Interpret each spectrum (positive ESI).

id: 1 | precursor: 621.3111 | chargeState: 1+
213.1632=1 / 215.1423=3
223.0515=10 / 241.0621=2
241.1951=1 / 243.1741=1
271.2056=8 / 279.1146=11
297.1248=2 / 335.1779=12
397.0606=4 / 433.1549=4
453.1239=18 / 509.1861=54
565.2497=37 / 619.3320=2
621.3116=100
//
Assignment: Likely formula C33H50O7P2 ([M+H]+, ion C33H51O7P2+). Class: Benzene and substituted derivatives. Estimated probability 0.94. Eluted at 4.8 min.
Candidates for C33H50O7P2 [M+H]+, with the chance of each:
30% CC(C)(C)c1ccc(OP2OCC3(CO2)COP(=O)(Oc2ccc(C(C)(C)C)cc2C(C)(C)C)OC3)c(C(C)(C)C)c1
4% CC(C)(C)c1ccc(OP2(=O)OCC3(CO2)COP(=O)(c2ccc(C(C)(C)C)cc2C(C)(C)C)OC3)c(C(C)(C)C)c1 (in silico)
66% something else
Peaks:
215.1423 C15H19O+
223.0515 C11H12O3P+
271.2056 C19H27O+
279.1146 C15H20O3P+
397.0606 C17H19O7P2+
433.1549 C19H31O7P2+ (loss of C14H20)
453.1239 C21H27O7P2+ (loss of C12H24)
509.1861 C25H35O7P2+ (loss of C8H16)
565.2497 C29H43O7P2+ (loss of C4H8)
621.3116 C33H51O7P2+ (precursor)

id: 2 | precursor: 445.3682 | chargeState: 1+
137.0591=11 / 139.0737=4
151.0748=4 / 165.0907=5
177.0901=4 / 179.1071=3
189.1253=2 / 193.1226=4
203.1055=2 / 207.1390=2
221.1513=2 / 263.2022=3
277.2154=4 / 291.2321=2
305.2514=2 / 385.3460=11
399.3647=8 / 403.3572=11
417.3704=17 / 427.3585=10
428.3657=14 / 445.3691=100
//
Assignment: The ion is C29H49O3+. Estimated probability 0.97. Eluted at 4.9 min.
Peaks:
137.0591 C8H9O2+
151.0748 C9H11O2+
165.0907 C10H13O2+
177.0901 C11H13O2+
179.1071 C11H15O2+
193.1226 C12H17O2+
203.1055 C13H15O2+
207.1390 C13H19O2+
277.2154 C18H29O2+ (loss of C11H20O)
291.2321 C19H31O2+ (loss of C10H18O)
385.3460 C27H45O+ (loss of C2H4O2)
403.3572 C27H47O2+ (loss of C2H2O)
417.3704 C28H49O2+ (loss of CO)
427.3585 C29H47O2+ (loss of H2O)
428.3657 C29H48O2+•
445.3691 C29H49O3+ (precursor)

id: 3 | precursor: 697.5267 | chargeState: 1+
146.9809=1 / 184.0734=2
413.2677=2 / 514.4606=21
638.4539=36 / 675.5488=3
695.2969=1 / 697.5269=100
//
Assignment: Lipid SM 32:1;O2 (C37H75N2O6P, [M+Na]+); chains and positions are not fixed. Estimated probability 0.95. Eluted at 5.0 min.
Peaks:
638.4539 C34H66NNaO6P+ (loss of C3H9N)
697.5269 C37H75N2NaO6P+ (precursor)

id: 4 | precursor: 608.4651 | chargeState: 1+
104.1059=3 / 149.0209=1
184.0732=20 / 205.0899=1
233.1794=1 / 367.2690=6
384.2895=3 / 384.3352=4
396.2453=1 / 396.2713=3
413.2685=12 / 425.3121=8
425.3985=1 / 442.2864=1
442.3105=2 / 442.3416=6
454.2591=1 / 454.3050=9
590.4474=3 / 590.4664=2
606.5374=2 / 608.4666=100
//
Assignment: LPC 24:0, C32H66NO7P, [M+H]+; lysophosphatidylcholine by its class-specific fragments. Eluted at 5.0 min.
Peaks:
104.1059 C5H14NO+
184.0732 C5H15NO4P+
425.3985 C27H53O3+ (loss of C5H14NO4P)
442.3416 C29H46O3+•
608.4666 C32H67NO7P+ (precursor)

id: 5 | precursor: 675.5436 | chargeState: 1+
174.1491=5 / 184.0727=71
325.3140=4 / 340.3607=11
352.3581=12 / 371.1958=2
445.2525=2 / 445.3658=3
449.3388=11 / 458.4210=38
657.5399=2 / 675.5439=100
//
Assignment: SM 32:1;O2, C37H75N2O6P, [M+H]+; sphingomyelin by its class-specific fragments. Eluted at 5.2 min.
Peaks:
174.1491 C9H20NO2+
184.0727 C5H15NO4P+
352.3581 C23H46NO+
449.3388 C24H50O5P+
675.5439 C37H76N2O6P+ (precursor)

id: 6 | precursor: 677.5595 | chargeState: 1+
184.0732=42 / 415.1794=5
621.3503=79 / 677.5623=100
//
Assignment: Level 3: SM 32:0;O2 | C37H77N2O6P | [M+H]+. Eluted at 5.3 min.
Peaks:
184.0732 C5H15NO4P+
677.5623 C37H78N2O6P+ (precursor)

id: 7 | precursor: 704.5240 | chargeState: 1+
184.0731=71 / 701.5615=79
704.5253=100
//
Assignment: Lipid: PC 30:1 (C38H74NO8P, [M+H]+). Eluted at 5.3 min.
Peaks:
184.0731 C5H15NO4P+
704.5253 C38H75NO8P+ (precursor)

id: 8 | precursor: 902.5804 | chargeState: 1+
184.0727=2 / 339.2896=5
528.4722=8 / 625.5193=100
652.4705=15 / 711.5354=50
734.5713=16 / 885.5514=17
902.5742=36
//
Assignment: Precursor ion composition C47H85NO13P+; no structure assigned. Eluted at 5.4 min.
Peaks:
339.2896 C21H39O3+
652.4705 C37H67NO6P+
734.5713 C40H81NO8P+ (loss of C7H4O5)
885.5514 C47H82O13P+ (loss of NH3)
902.5742 C47H85NO13P+ (precursor)

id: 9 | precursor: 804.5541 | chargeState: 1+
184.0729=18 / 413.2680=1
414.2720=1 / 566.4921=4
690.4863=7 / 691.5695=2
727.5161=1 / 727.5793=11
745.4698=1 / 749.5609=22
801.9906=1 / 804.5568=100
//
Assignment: [M+H]+ of PC 38:7, C46H78NO8P (rule-based lipid annotation). Eluted at 5.4 min.
Peaks:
184.0729 C5H15NO4P+
690.4863 C40H69NO6P+ (loss of C6H10O2)
804.5568 C46H79NO8P+ (precursor)

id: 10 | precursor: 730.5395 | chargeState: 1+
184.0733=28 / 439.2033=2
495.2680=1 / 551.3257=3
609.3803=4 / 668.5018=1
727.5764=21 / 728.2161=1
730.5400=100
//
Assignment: phosphatidylcholine; PC 32:2; C40H76NO8P; [M+H]+. Eluted at 5.6 min.
Peaks:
184.0733 C5H15NO4P+
730.5400 C40H77NO8P+ (precursor)

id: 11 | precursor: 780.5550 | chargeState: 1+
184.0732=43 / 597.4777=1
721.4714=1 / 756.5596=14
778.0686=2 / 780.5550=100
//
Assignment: PC 36:5, C44H78NO8P, [M+H]+; phosphatidylcholine by its class-specific fragments. Eluted at 5.6 min.
Peaks:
184.0732 C5H15NO4P+
780.5550 C44H79NO8P+ (precursor)

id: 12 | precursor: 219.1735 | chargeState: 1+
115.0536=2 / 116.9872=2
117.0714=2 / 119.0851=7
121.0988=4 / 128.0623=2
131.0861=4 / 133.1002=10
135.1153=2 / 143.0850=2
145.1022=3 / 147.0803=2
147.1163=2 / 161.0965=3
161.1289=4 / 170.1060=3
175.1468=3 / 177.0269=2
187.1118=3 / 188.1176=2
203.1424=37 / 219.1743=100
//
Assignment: The ion is C15H23O+. Estimated probability 1.00. Eluted at 5.6 min.
Candidates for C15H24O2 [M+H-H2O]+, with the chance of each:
30% 3,5-Di-tert-butyl-4-hydroxybenzyl alcohol, CC(C)(C)c1cc(CO)cc(C(C)(C)C)c1O
70% something else
Peaks:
115.0536 C9H7+ (loss of C6H16O)
119.0851 C9H11+ (loss of C6H12O)
131.0861 C10H11+ (loss of C5H12O)
133.1002 C10H13+ (loss of C5H10O)
147.0803 C10H11O+ (loss of C5H12)
147.1163 C11H15+ (loss of C4H8O)
161.0965 C11H13O+ (loss of C4H10)
175.1468 C13H19+ (loss of C2H4O)
203.1424 C14H19O+ (loss of CH4)
219.1743 C15H23O+ (precursor)

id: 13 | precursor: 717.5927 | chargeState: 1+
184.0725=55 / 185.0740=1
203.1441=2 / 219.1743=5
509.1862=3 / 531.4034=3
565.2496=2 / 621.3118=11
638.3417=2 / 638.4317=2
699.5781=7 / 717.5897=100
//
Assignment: sphingomyelin; SM 35:1;O2; C40H81N2O6P; [M+H]+. Only the total of carbons and double bonds is known. Eluted at 5.6 min.
Peaks:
184.0725 C5H15NO4P+
219.1743 C15H23O+
699.5781 C40H80N2O5P+ (loss of H2O)
717.5897 C40H82N2O6P+ (precursor)

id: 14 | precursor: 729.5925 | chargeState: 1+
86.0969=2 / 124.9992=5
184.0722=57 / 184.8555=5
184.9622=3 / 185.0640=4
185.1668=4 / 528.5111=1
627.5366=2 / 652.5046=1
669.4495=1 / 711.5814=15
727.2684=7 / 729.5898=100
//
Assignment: SM 36:2;O2, C41H81N2O6P, [M+H]+; sphingomyelin by its class-specific fragments. Eluted at 5.9 min.
Peaks:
124.9992 C2H6O4P+
184.0722 C5H15NO4P+
711.5814 C41H80N2O5P+ (loss of H2O)
729.5898 C41H82N2O6P+ (precursor)

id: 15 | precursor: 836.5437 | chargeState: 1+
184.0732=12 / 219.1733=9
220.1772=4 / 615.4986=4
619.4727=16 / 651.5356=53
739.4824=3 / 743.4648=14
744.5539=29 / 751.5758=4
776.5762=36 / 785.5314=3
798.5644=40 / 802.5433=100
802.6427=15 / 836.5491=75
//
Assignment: PS 40:6, C46H78NO10P, [M+H]+; phosphatidylserine by its class-specific fragments. Eluted at 5.9 min.
Peaks:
219.1733 C15H23O+
615.4986 C39H67O5+
743.4648 C43H68O8P+ (loss of C3H11NO2)
836.5491 C46H79NO10P+ (precursor)

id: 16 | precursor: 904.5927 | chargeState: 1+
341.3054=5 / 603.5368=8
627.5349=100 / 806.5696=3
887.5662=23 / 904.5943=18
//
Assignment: phosphatidylinositol; PI 38:4; C47H83O13P; [M+NH4]+. Eluted at 5.9 min.
Peaks:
341.3054 C21H41O3+
603.5368 C39H71O4+
627.5349 C41H71O4+
887.5662 C47H84O13P+ (loss of NH3)
904.5943 C47H87NO13P+ (precursor)

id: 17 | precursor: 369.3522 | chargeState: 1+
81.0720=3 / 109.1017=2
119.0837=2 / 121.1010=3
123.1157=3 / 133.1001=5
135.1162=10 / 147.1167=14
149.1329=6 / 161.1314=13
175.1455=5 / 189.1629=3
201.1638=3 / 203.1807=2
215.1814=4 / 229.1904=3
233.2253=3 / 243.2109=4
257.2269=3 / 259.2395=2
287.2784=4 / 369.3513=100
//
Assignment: The ion is C27H45+. Class: Steroids and steroid derivatives. Estimated probability 1.00. Eluted at 6.0 min.
Peaks:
109.1017 C8H13+
121.1010 C9H13+
123.1157 C9H15+
133.1001 C10H13+
135.1162 C10H15+
147.1167 C11H15+
149.1329 C11H17+
161.1314 C12H17+
189.1629 C14H21+ (loss of C13H24)
201.1638 C15H21+ (loss of C12H24)
233.2253 C17H29+ (loss of C10H16)
243.2109 C18H27+ (loss of C9H18)
257.2269 C19H29+ (loss of C8H16)
369.3513 C27H45+ (precursor)

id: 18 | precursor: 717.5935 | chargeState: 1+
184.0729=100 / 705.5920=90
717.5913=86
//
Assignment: Lipid SM 35:1;O2 (C40H81N2O6P, [M+H]+); chains and positions are not fixed. Estimated probability 0.99. Eluted at 6.0 min.
Peaks:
184.0729 C5H15NO4P+
717.5913 C40H82N2O6P+ (precursor)

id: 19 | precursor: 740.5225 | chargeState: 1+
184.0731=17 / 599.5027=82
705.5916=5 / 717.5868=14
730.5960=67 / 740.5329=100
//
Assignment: The ion is C41H75NO8P+. Class: Glycerophospholipids. Estimated probability 0.95. Eluted at 6.0 min.
Peaks:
184.0731 C5H15NO4P+
599.5027 C39H67O4+ (loss of C2H8NO4P)

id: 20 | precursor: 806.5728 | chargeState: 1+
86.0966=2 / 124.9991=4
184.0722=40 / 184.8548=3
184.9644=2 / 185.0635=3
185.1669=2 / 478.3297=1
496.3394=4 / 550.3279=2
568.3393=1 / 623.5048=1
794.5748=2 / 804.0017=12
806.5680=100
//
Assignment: PC 38:6, C46H80NO8P, [M+H]+; phosphatidylcholine by its class-specific fragments. Eluted at 6.0 min.
Peaks:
86.0966 C5H12N+
124.9991 C2H6O4P+
184.0722 C5H15NO4P+
550.3279 C30H49NO6P+
806.5680 C46H81NO8P+ (precursor)

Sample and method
Run type: pooled QC
Method: QTOF positive mode
Project: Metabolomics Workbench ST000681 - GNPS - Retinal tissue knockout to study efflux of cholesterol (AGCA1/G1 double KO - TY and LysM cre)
